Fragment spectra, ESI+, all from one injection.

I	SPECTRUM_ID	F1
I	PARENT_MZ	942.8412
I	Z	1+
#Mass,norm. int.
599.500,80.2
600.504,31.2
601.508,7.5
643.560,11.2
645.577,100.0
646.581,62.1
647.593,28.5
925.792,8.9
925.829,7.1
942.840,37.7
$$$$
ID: The ion is C60H112NO6+. Likely class: Glycerolipids. (p = 0.99). It comes off at 585 s. Collision energy 20.
Annotated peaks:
- m/z 599.500 C39H67O4+
- m/z 645.577 C42H77O4+
- m/z 646.581 C41H76NO4+
- m/z 647.593 C42H79O4+
- m/z 942.840 precursor

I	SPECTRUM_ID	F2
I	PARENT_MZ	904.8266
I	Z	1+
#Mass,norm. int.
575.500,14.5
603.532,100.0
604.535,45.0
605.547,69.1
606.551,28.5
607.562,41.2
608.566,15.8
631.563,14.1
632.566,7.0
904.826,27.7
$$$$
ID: Lipid: TG 54:2 (C57H106O6, [M+NH4]+). Only the total of carbons and double bonds is known. It comes off at 585 s. Collision energy 20.
Annotated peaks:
- m/z 575.500 C37H67O4+
- m/z 603.532 C39H71O4+
- m/z 605.547 C39H73O4+
- m/z 607.562 C39H75O4+
- m/z 631.563 C41H75O4+
- m/z 904.826 precursor

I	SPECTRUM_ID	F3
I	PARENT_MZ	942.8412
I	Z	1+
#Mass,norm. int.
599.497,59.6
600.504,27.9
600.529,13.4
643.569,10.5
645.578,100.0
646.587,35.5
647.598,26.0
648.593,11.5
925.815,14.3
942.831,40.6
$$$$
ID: C60H112NO6+; most likely C60H108O6 as [M+NH4]+. No structure assigned. Likely class: Glycerolipids. (p = 0.97). It comes off at 586 s. Collision energy 20.
Annotated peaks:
- m/z 643.569 C42H75O4+
- m/z 645.578 C42H77O4+
- m/z 646.587 C42H78O4+•
- m/z 647.598 C42H79O4+

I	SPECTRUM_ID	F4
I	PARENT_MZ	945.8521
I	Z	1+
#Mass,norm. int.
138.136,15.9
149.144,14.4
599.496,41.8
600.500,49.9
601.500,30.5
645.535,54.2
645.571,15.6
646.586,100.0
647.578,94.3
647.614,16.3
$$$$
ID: The ion is C59H113N2O6+. This ion alone may not settle the call. (p = 0.98). It comes off at 586 s. Collision energy 20.
Annotated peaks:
- m/z 599.496 C34H67N2O6+
- m/z 645.535 C40H71NO5+•
- m/z 645.571 C41H75NO4+•

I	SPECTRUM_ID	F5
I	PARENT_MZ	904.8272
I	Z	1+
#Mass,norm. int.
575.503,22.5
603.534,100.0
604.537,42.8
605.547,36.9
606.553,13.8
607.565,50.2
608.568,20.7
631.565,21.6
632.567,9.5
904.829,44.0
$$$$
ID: [M+NH4]+ of TG 54:2, C57H106O6 (rule-based lipid annotation). It comes off at 587 s. Collision energy 20.
Annotated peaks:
- m/z 575.503 C37H67O4+
- m/z 603.534 C39H71O4+
- m/z 605.547 C39H73O4+
- m/z 607.565 C39H75O4+
- m/z 631.565 C41H75O4+
- m/z 904.829 precursor

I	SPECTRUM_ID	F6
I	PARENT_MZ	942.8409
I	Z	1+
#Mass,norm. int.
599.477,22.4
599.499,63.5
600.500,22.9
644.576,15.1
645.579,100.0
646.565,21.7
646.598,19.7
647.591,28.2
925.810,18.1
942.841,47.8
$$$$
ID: The ion is C60H112NO6+. Likely class: Glycerolipids. (p = 0.93). It comes off at 588 s. Collision energy 20.
Annotated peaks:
- m/z 599.499 C39H67O4+
- m/z 600.500 C38H66NO4+
- m/z 644.576 C42H76O4+•
- m/z 645.579 C42H77O4+
- m/z 646.598 C38H80NO6+
- m/z 942.841 precursor

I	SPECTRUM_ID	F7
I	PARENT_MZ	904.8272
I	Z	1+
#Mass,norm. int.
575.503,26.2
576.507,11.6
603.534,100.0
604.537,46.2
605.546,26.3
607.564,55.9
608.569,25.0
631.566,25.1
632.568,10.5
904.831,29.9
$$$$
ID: Lipid: TG 54:2 (C57H106O6, [M+NH4]+). Sum composition; the individual chains are not resolved. It comes off at 588 s. Collision energy 20.
Annotated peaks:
- m/z 575.503 C37H67O4+
- m/z 603.534 C39H71O4+
- m/z 605.546 C39H73O4+
- m/z 607.564 C39H75O4+
- m/z 631.566 C41H75O4+
- m/z 904.831 precursor

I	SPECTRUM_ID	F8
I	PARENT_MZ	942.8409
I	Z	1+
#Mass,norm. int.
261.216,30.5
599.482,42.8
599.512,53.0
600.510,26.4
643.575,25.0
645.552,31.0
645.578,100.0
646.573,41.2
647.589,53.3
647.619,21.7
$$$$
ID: The ion is C60H112NO6+. Likely class: Glycerolipids. (p = 0.95). It comes off at 588 s. Collision energy 20.
Annotated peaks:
- m/z 600.510 C39H68O4+•
- m/z 645.578 C42H77O4+
- m/z 646.573 C41H76NO4+
- m/z 647.589 C41H77NO4+•

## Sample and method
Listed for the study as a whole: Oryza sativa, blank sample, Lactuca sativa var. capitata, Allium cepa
Mass spectrometer: Waters Xevo G2 Q-Tof
This injection: tissue: seed; organism: Glycine max; cultivar: Tsurunoko
Study: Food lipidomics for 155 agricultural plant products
